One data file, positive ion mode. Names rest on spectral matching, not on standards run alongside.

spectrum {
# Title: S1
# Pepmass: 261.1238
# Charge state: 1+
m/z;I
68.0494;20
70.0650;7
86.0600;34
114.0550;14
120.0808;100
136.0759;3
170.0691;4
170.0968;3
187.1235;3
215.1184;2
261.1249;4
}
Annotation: C14H16N2O3, [M+H]+: cyclo(Phe-4-Hyp) or an isomer (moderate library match). C1C(O)CC2C(=O)NC(Cc3ccccc3)C(=O)N12. Observed at 6.2 min.
Peaks:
m/z 68.0494 C4H6N+
m/z 70.0650 C4H8N+
m/z 86.0600 C4H8NO+
m/z 114.0550 C5H8NO2+
m/z 120.0808 C8H10N+
m/z 187.1235 C12H15N2+
m/z 215.1184 C13H15N2O+
m/z 261.1249 precursor

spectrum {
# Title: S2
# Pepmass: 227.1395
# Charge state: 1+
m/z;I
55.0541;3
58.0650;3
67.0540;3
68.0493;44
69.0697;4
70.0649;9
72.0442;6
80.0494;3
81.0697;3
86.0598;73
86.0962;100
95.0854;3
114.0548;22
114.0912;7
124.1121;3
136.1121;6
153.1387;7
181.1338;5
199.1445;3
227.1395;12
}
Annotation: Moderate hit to cyclo(L-Leu-L-4-Hyp), CC(C)CC1NC(=O)C2CC(O)CN2C1=O; C11H18N2O3 as [M+H]+. The formula is firmer than the structure. Observed at 6.6 min.
Peaks:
m/z 58.0650 C3H8N+
m/z 67.0540 C5H7+
m/z 68.0493 C4H6N+
m/z 69.0697 C5H9+
m/z 70.0649 C4H8N+
m/z 72.0442 C3H6NO+
m/z 80.0494 C5H6N+
m/z 81.0697 C6H9+
m/z 86.0598 C4H8NO+
m/z 86.0962 C5H12N+
m/z 114.0548 C5H8NO2+
m/z 114.0912 C6H12NO+
m/z 124.1121 C8H14N+
m/z 136.1121 C9H14N+
m/z 153.1387 C9H17N2+
m/z 181.1338 C10H17N2O+
m/z 199.1445 C10H19N2O2+
m/z 227.1395 precursor

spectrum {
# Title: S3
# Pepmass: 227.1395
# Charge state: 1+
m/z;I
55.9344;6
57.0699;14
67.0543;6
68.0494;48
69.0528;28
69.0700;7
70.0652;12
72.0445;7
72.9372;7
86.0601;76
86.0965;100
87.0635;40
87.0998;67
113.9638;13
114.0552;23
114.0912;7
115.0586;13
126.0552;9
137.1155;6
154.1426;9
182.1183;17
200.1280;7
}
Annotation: C11H19N2O3+; most likely C11H18N2O3 as [M+H]+. No structure assigned. Class: Carboxylic acids and derivatives. Observed at 6.1 min.
Ranked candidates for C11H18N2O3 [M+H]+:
9% CC(C)CC1NC(=O)C2C(O)CCN2C1=O
7% CC(C)CC1N=C(O)C2CCC(O)N2C1=O
4% cyclo(2-Hydroxy-Pro-Leu), CC(C)CC1NC(=O)C2(O)CCCN2C1=O
3% cyclo(L-Leu-L-4-Hyp), CC(C)CC1NC(=O)C2CC(O)CN2C1=O
77% other
Peaks:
m/z 57.0699 C4H9+
m/z 67.0543 C5H7+
m/z 68.0494 C4H6N+
m/z 69.0700 C5H9+
m/z 70.0652 C4H8N+
m/z 72.0445 C3H6NO+
m/z 86.0601 C4H8NO+
m/z 86.0965 C5H12N+
m/z 114.0552 C5H8NO2+
m/z 114.0912 C6H12NO+
m/z 126.0552 C6H8NO2+
m/z 182.1183 C10H16NO2+
m/z 200.1280 C10H18NO3+

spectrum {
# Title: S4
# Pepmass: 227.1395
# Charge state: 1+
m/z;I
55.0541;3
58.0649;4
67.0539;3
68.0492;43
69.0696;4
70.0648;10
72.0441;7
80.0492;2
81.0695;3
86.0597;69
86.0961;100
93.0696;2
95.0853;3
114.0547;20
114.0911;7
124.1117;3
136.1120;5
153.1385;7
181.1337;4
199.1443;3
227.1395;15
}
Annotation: Formula C11H18N2O3, ion [M+H]+. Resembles cyclo(L-Leu-L-4-Hyp) (CC(C)CC1NC(=O)C2CC(O)CN2C1=O) but not peak for peak; possibly an isomer. Observed at 5.9 min.
Peaks:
m/z 58.0649 C3H8N+
m/z 67.0539 C5H7+
m/z 68.0492 C4H6N+
m/z 69.0696 C5H9+
m/z 70.0648 C4H8N+
m/z 72.0441 C3H6NO+
m/z 80.0492 C5H6N+
m/z 81.0695 C6H9+
m/z 86.0597 C4H8NO+
m/z 86.0961 C5H12N+
m/z 93.0696 C7H9+
m/z 114.0547 C5H8NO2+
m/z 114.0911 C6H12NO+
m/z 124.1117 C8H14N+
m/z 136.1120 C9H14N+
m/z 153.1385 C9H17N2+
m/z 181.1337 C10H17N2O+
m/z 199.1443 C10H19N2O2+
m/z 227.1395 precursor

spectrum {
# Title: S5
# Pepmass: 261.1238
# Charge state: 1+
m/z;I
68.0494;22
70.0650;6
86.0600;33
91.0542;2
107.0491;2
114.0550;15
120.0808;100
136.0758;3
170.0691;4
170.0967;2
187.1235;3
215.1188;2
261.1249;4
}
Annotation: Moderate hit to cyclo(Phe-4-Hyp), O=C1NC(Cc2ccccc2)C(=O)N2CC(O)CC12; C14H16N2O3 as [M+H]+. The formula is firmer than the structure. Observed at 6.4 min.
Peaks:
m/z 68.0494 C4H6N+
m/z 70.0650 C4H8N+
m/z 86.0600 C4H8NO+
m/z 91.0542 C7H7+
m/z 114.0550 C5H8NO2+
m/z 120.0808 C8H10N+
m/z 187.1235 C12H15N2+
m/z 215.1188 C13H15N2O+
m/z 261.1249 precursor

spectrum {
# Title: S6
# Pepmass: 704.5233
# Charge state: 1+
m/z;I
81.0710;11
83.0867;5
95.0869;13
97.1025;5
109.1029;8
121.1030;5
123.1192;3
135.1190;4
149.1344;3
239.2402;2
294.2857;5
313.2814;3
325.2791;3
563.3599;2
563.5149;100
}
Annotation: The ion is C38H75NO8P+. Observed at 6.6 min.
Peaks:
m/z 563.5149 C33H72O4P+

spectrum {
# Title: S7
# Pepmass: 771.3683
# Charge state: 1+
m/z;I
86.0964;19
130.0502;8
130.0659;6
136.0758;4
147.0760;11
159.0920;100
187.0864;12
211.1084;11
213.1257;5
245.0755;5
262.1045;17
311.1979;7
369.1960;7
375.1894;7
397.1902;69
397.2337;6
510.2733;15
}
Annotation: C36H51N8O11+; most likely C36H50N8O11 as [M+H]+. No structure assigned. Class: Polypeptides. Observed at 5.9 min.
Peaks:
m/z 86.0964 C5H12N+
m/z 130.0502 C5H8NO3+
m/z 130.0659 C9H8N+
m/z 136.0758 C8H10NO+
m/z 147.0760 C5H11N2O3+
m/z 159.0920 C10H11N2+
m/z 187.0864 C11H11N2O+
m/z 211.1084 C10H15N2O3+
m/z 262.1045 C10H12N7O2+
m/z 311.1979 C17H23N6+
m/z 369.1960 C25H25N2O+
m/z 375.1894 C16H23N8O3+
m/z 397.1902 C26H25N2O2+

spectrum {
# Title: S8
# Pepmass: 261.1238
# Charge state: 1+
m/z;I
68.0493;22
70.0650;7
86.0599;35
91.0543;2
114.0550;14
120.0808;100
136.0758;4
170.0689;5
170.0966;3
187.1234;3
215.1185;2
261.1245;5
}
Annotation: C14H17N2O3+; most likely C14H16N2O3 as [M+H]+. No structure assigned. Observed at 6.6 min.
Ranked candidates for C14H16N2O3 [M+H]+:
30% cyclo(Phe-4-Hyp), O=C1C(Cc2ccccc2)N=C(O)C2CC(O)CN12
27% cyclo(tyrosyl-prolyl), O=C1NC(Cc2ccc(O)cc2)C(=O)N2CCCC12
9% cyclo(-L-Phe-D-6-Hyp), O=C1C(Cc2ccccc2)N=C(O)C2(O)CCCN12
3% O=C1NC(Cc2ccccc2)C(=O)N2CCC(O)C12
31% other
Peaks:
m/z 68.0493 C4H6N+
m/z 70.0650 C4H8N+
m/z 86.0599 C4H8NO+
m/z 114.0550 C5H8NO2+
m/z 120.0808 C8H10N+
m/z 136.0758 C8H10NO+
m/z 261.1245 precursor

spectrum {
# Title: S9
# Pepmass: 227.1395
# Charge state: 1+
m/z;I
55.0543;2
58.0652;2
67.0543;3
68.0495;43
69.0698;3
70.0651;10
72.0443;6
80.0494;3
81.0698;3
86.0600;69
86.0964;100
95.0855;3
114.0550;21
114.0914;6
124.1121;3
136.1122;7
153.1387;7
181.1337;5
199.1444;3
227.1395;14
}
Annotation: [M+H]+ of C11H18N2O3. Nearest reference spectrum cyclo(L-Leu-L-4-Hyp), CC(C)CC1NC(=O)C2CC(O)CN2C1=O; the fit is partial, so an isomer is as likely. Observed at 6.2 min.
Peaks:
m/z 58.0652 C3H8N+
m/z 67.0543 C5H7+
m/z 68.0495 C4H6N+
m/z 69.0698 C5H9+
m/z 70.0651 C4H8N+
m/z 72.0443 C3H6NO+
m/z 80.0494 C5H6N+
m/z 81.0698 C6H9+
m/z 86.0600 C4H8NO+
m/z 86.0964 C5H12N+
m/z 114.0550 C5H8NO2+
m/z 114.0914 C6H12NO+
m/z 124.1121 C8H14N+
m/z 136.1122 C9H14N+
m/z 153.1387 C9H17N2+
m/z 181.1337 C10H17N2O+
m/z 199.1444 C10H19N2O2+
m/z 227.1395 precursor

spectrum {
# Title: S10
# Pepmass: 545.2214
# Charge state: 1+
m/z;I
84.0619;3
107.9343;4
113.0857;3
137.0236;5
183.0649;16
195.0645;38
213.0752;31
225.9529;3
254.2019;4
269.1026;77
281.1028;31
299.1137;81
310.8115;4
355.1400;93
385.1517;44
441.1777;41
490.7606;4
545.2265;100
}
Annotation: No annotation. Observed at 6.4 min.

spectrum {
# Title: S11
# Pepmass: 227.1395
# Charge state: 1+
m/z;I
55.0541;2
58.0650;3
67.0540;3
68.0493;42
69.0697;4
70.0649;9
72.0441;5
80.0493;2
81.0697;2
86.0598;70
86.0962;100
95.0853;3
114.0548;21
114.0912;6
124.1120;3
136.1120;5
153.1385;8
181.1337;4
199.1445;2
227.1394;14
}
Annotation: C11H18N2O3, [M+H]+: cyclo(L-Leu-L-4-Hyp) or an isomer (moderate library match). CC(C)CC1NC(=O)C2CC(O)CN2C1=O. Observed at 6.0 min.
Peaks:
m/z 58.0650 C3H8N+
m/z 67.0540 C5H7+
m/z 68.0493 C4H6N+
m/z 69.0697 C5H9+
m/z 70.0649 C4H8N+
m/z 72.0441 C3H6NO+
m/z 80.0493 C5H6N+
m/z 81.0697 C6H9+
m/z 86.0598 C4H8NO+
m/z 86.0962 C5H12N+
m/z 114.0548 C5H8NO2+
m/z 114.0912 C6H12NO+
m/z 124.1120 C8H14N+
m/z 136.1120 C9H14N+
m/z 153.1385 C9H17N2+
m/z 181.1337 C10H17N2O+
m/z 199.1445 C10H19N2O2+
m/z 227.1394 precursor

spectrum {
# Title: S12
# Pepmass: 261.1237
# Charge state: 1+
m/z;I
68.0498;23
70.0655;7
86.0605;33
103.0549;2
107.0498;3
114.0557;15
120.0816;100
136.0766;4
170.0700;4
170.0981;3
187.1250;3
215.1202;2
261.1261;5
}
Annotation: C14H17N2O3+; most likely C14H16N2O3 as [M+H]+. No structure assigned. Observed at 6.7 min.
Ranked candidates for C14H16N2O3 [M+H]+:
30% cyclo(Phe-4-Hyp), O=C1C(Cc2ccccc2)N=C(O)C2CC(O)CN12
27% cyclo(tyrosyl-prolyl), O=C1NC(Cc2ccc(O)cc2)C(=O)N2CCCC12
9% cyclo(-L-Phe-D-6-Hyp), O=C1C(Cc2ccccc2)N=C(O)C2(O)CCCN12
3% O=C1NC(Cc2ccccc2)C(=O)N2CCC(O)C12
31% other
Peaks:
m/z 68.0498 C4H6N+
m/z 70.0655 C4H8N+
m/z 86.0605 C4H8NO+
m/z 114.0557 C5H8NO2+
m/z 120.0816 C8H10N+
m/z 261.1261 precursor

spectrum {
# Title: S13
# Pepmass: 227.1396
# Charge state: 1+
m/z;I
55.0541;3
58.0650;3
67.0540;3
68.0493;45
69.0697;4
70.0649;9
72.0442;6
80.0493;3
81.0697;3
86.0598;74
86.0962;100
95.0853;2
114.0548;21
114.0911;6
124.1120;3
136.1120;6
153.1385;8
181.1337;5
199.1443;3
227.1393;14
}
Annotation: Tentative: cyclo(L-Leu-L-4-Hyp) (C11H18N2O3, [M+H]+), CC(C)CC1NC(=O)C2CC(O)CN2C1=O, or a close isomer. Observed at 6.5 min.
Peaks:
m/z 58.0650 C3H8N+
m/z 67.0540 C5H7+
m/z 68.0493 C4H6N+
m/z 69.0697 C5H9+
m/z 70.0649 C4H8N+
m/z 72.0442 C3H6NO+
m/z 80.0493 C5H6N+
m/z 81.0697 C6H9+
m/z 86.0598 C4H8NO+
m/z 86.0962 C5H12N+
m/z 114.0548 C5H8NO2+
m/z 114.0911 C6H12NO+
m/z 124.1120 C8H14N+
m/z 136.1120 C9H14N+
m/z 153.1385 C9H17N2+
m/z 181.1337 C10H17N2O+
m/z 199.1443 C10H19N2O2+
m/z 227.1393 precursor

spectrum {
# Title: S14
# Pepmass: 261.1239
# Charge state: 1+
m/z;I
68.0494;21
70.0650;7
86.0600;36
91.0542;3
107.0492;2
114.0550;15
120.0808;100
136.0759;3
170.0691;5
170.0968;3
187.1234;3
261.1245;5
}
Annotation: C14H17N2O3+; most likely C14H16N2O3 as [M+H]+. No structure assigned. Observed at 6.3 min.
Ranked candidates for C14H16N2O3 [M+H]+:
30% cyclo(Phe-4-Hyp), O=C1C(Cc2ccccc2)N=C(O)C2CC(O)CN12
27% cyclo(tyrosyl-prolyl), O=C1NC(Cc2ccc(O)cc2)C(=O)N2CCCC12
9% cyclo(-L-Phe-D-6-Hyp), O=C1C(Cc2ccccc2)N=C(O)C2(O)CCCN12
3% O=C1NC(Cc2ccccc2)C(=O)N2CCC(O)C12
31% other
Peaks:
m/z 68.0494 C4H6N+
m/z 70.0650 C4H8N+
m/z 86.0600 C4H8NO+
m/z 114.0550 C5H8NO2+
m/z 120.0808 C8H10N+
m/z 261.1245 precursor

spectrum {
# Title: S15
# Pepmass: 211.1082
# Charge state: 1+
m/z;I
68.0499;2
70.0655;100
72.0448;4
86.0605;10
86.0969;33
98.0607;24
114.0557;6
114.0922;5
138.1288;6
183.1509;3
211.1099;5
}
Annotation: C10H15N2O3+; most likely C10H14N2O3 as [M+H]+. No structure assigned. Class: Carboxylic acids and derivatives. Observed at 6.3 min.
Ranked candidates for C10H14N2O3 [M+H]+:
35% Cyclic-Pro-hyp, O=C1C2CC(O)CN2C(=O)C2CCCN12
65% other
Peaks:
m/z 70.0655 C4H8N+
m/z 72.0448 C3H6NO+
m/z 86.0605 C4H8NO+
m/z 86.0969 C5H12N+
m/z 98.0607 C5H8NO+
m/z 114.0557 C5H8NO2+
m/z 114.0922 C6H12NO+
m/z 211.1099 precursor

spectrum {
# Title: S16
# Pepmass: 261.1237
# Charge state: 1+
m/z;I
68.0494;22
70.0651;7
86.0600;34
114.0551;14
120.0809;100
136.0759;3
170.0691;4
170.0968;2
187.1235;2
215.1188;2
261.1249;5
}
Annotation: C14H17N2O3+; most likely C14H16N2O3 as [M+H]+. No structure assigned. Class: Carboxylic acids and derivatives. Observed at 6.1 min.
Ranked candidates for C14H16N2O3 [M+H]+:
30% cyclo(Phe-4-Hyp), O=C1C(Cc2ccccc2)N=C(O)C2CC(O)CN12
27% cyclo(tyrosyl-prolyl), O=C1NC(Cc2ccc(O)cc2)C(=O)N2CCCC12
9% cyclo(-L-Phe-D-6-Hyp), O=C1C(Cc2ccccc2)N=C(O)C2(O)CCCN12
3% O=C1NC(Cc2ccccc2)C(=O)N2CCC(O)C12
31% other
Peaks:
m/z 68.0494 C4H6N+
m/z 70.0651 C4H8N+
m/z 86.0600 C4H8NO+
m/z 114.0551 C5H8NO2+
m/z 120.0809 C8H10N+
m/z 261.1249 precursor

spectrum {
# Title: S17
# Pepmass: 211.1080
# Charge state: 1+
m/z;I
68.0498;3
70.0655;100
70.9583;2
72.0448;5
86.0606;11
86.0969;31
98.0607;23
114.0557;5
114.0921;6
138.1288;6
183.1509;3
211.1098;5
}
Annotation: C10H15N2O3+; most likely C10H14N2O3 as [M+H]+. No structure assigned. Class: Carboxylic acids and derivatives. Observed at 6.0 min.
Ranked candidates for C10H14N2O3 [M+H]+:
35% Cyclic-Pro-hyp, O=C1C2CC(O)CN2C(=O)C2CCCN12
65% other
Peaks:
m/z 70.0655 C4H8N+
m/z 72.0448 C3H6NO+
m/z 86.0606 C4H8NO+
m/z 86.0969 C5H12N+
m/z 98.0607 C5H8NO+
m/z 114.0557 C5H8NO2+
m/z 114.0921 C6H12NO+
m/z 211.1098 precursor

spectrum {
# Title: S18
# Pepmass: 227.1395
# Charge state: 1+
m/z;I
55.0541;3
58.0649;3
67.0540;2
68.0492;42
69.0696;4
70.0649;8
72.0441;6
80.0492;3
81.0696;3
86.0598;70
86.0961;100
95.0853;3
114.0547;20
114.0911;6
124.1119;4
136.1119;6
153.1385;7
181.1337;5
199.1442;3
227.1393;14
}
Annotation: C11H18N2O3, [M+H]+: cyclo(L-Leu-L-4-Hyp) or an isomer (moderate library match). CC(C)CC1NC(=O)C2CC(O)CN2C1=O. Observed at 6.4 min.
Peaks:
m/z 58.0649 C3H8N+
m/z 67.0540 C5H7+
m/z 68.0492 C4H6N+
m/z 69.0696 C5H9+
m/z 70.0649 C4H8N+
m/z 72.0441 C3H6NO+
m/z 80.0492 C5H6N+
m/z 81.0696 C6H9+
m/z 86.0598 C4H8NO+
m/z 86.0961 C5H12N+
m/z 114.0547 C5H8NO2+
m/z 114.0911 C6H12NO+
m/z 124.1119 C8H14N+
m/z 136.1119 C9H14N+
m/z 153.1385 C9H17N2+
m/z 181.1337 C10H17N2O+
m/z 199.1442 C10H19N2O2+
m/z 227.1393 precursor

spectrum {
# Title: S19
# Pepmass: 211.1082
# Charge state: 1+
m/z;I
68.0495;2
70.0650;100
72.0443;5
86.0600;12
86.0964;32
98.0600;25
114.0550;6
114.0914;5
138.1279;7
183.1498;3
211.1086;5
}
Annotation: C10H15N2O3+; most likely C10H14N2O3 as [M+H]+. No structure assigned. Observed at 6.2 min.
Ranked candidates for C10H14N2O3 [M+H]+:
35% Cyclic-Pro-hyp, O=C1C2CC(O)CN2C(=O)C2CCCN12
65% other
Peaks:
m/z 70.0650 C4H8N+
m/z 72.0443 C3H6NO+
m/z 86.0600 C4H8NO+
m/z 86.0964 C5H12N+
m/z 98.0600 C5H8NO+
m/z 114.0550 C5H8NO2+
m/z 114.0914 C6H12NO+
m/z 211.1086 precursor

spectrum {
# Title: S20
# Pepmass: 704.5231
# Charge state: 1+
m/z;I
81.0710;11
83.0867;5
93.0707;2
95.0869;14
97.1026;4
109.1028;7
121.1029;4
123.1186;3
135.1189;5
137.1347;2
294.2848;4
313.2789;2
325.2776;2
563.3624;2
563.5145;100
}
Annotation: The ion is C38H75NO8P+. Observed at 6.5 min.
Peaks:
m/z 563.5145 C33H72O4P+

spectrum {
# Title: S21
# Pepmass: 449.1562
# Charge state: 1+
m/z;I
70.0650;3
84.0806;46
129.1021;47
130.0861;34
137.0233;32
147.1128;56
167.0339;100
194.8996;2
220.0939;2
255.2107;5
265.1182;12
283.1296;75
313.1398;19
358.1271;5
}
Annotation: C21H25N2O9+; most likely C21H24N2O9 as [M+H]+. No structure assigned. Observed at 6.2 min.
Peaks:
m/z 84.0806 C5H10N+
m/z 129.1021 C6H13N2O+
m/z 130.0861 C6H12NO2+
m/z 137.0233 C7H5O3+
m/z 147.1128 C6H15N2O2+
m/z 167.0339 C8H7O4+
m/z 265.1182 C13H17N2O4+
m/z 283.1296 C13H19N2O5+
m/z 313.1398 C14H21N2O6+
m/z 358.1271 C19H20NO6+

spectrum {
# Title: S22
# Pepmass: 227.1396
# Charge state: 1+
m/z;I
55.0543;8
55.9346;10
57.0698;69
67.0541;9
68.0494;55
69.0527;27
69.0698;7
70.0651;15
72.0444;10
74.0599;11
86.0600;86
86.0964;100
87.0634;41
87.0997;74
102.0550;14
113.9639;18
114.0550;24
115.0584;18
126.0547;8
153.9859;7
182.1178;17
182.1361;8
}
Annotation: C11H19N2O3+; most likely C11H18N2O3 as [M+H]+. No structure assigned. Observed at 6.3 min.
Ranked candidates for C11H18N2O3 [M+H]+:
9% CC(C)CC1NC(=O)C2C(O)CCN2C1=O
7% CC(C)CC1N=C(O)C2CCC(O)N2C1=O
4% cyclo(2-Hydroxy-Pro-Leu), CC(C)CC1NC(=O)C2(O)CCCN2C1=O
3% cyclo(L-Leu-L-4-Hyp), CC(C)CC1NC(=O)C2CC(O)CN2C1=O
77% other
Peaks:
m/z 55.0543 C4H7+
m/z 57.0698 C4H9+
m/z 67.0541 C5H7+
m/z 68.0494 C4H6N+
m/z 69.0698 C5H9+
m/z 70.0651 C4H8N+
m/z 72.0444 C3H6NO+
m/z 74.0599 C3H8NO+
m/z 86.0600 C4H8NO+
m/z 86.0964 C5H12N+
m/z 102.0550 C4H8NO2+
m/z 114.0550 C5H8NO2+
m/z 126.0547 C6H8NO2+
m/z 182.1178 C10H16NO2+

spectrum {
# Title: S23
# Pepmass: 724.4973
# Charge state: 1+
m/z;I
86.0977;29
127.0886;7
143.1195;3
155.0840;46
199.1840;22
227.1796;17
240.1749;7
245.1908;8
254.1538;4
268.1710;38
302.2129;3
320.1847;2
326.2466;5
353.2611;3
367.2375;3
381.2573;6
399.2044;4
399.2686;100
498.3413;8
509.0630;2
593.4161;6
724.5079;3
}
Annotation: Unassigned. Observed at 5.9 min.

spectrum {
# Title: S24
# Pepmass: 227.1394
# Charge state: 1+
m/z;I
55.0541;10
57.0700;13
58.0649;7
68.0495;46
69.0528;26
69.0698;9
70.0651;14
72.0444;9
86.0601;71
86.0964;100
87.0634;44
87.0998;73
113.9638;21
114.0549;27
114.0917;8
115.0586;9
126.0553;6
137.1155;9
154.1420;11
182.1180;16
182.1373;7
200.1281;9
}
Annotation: C11H19N2O3+; most likely C11H18N2O3 as [M+H]+. No structure assigned. Observed at 6.0 min.
Ranked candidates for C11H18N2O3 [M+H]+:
9% CC(C)CC1NC(=O)C2C(O)CCN2C1=O
7% CC(C)CC1N=C(O)C2CCC(O)N2C1=O
4% cyclo(2-Hydroxy-Pro-Leu), CC(C)CC1NC(=O)C2(O)CCCN2C1=O
3% cyclo(L-Leu-L-4-Hyp), CC(C)CC1NC(=O)C2CC(O)CN2C1=O
77% other
Peaks:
m/z 55.0541 C4H7+
m/z 57.0700 C4H9+
m/z 58.0649 C3H8N+
m/z 68.0495 C4H6N+
m/z 69.0698 C5H9+
m/z 70.0651 C4H8N+
m/z 72.0444 C3H6NO+
m/z 86.0601 C4H8NO+
m/z 86.0964 C5H12N+
m/z 114.0549 C5H8NO2+
m/z 114.0917 C6H12NO+
m/z 126.0553 C6H8NO2+
m/z 182.1180 C10H16NO2+
m/z 200.1281 C10H18NO3+

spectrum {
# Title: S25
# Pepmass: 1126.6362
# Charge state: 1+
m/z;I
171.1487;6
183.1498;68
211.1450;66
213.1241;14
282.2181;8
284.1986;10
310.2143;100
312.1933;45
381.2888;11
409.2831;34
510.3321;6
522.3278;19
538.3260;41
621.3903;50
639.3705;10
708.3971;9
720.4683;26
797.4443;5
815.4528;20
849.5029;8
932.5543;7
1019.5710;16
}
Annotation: Not annotated. Observed at 6.3 min.

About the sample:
Species: Burkholderia
Instrument: Orbitrap ID-X
Run details: extract: methanol pellet extraction; method: Orbitrap ID-X LC-MS/MS; medium: 2S4G
Data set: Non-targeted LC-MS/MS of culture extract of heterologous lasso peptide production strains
